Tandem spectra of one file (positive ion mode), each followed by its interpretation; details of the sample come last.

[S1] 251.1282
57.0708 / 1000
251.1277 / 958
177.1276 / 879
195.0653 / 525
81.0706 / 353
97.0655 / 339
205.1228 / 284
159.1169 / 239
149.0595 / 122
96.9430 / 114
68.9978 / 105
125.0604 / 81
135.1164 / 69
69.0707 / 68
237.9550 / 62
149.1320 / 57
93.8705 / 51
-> C14H19O4+; most likely C14H18O4 as [M+H]+. No structure assigned.
Structure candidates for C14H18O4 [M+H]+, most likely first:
  3,6-ditert-butylfuro[3,2-b]furan-2,5-dione, CC(C)(C)C1=C2OC(=O)C(C(C)(C)C)=C2OC1=O, p=0.23
  1,4-ditert-butylfuro[3,4-c]furan-3,6-dione, CC(C)(C)C1=C2C(=O)OC(C(C)(C)C)=C2C(=O)O1, p=0.09
  other, p=0.68

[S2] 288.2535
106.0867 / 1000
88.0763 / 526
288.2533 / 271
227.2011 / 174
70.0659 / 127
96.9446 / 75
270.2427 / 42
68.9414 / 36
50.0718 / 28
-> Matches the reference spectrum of Lauryl diethanolamide. Formula C16H33NO3, ion [M+H]+, structure C(O)CN(CCO)C(=O)CCCCCCCCCCC. Chain isomers are possible. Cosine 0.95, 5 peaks.

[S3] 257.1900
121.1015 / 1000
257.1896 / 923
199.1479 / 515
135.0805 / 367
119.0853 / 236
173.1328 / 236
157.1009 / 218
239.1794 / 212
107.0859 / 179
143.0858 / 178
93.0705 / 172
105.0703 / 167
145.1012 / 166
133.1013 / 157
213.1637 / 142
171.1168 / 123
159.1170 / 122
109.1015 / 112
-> Composition C18H25O+; not identified further.

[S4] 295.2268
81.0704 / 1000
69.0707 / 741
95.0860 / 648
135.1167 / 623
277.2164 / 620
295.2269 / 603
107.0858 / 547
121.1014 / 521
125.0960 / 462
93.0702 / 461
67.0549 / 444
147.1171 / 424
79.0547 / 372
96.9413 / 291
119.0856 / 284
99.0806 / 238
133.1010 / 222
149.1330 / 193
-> Composition C18H31O3+; not identified further.

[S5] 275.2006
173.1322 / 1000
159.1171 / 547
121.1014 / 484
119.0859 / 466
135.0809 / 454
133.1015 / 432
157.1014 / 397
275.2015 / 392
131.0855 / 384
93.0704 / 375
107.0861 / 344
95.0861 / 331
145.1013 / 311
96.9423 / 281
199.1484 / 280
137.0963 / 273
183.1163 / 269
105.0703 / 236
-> Composition C18H27O2+; not identified further.

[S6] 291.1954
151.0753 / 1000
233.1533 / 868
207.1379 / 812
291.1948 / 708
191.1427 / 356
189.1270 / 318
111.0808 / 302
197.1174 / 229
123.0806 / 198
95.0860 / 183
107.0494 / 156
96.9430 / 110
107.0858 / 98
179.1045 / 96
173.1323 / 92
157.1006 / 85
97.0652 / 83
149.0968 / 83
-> Composition C18H27O3+; not identified further.

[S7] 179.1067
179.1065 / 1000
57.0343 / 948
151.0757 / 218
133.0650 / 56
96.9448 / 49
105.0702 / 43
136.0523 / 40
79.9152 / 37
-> C11H15O2+; most likely C11H14O2 as [M+H]+. No structure assigned.
Structure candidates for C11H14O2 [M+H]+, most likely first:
  1-(4-ethoxyphenyl)propan-1-one, CCOc1ccc(C(=O)CC)cc1, p=0.19
  5-phenylvaleric acid, O=C(O)CCCCc1ccccc1, p=0.05
  other, p=0.76

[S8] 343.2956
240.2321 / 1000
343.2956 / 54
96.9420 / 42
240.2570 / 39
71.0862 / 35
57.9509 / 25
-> Composition C19H39N2O3+; not identified further.
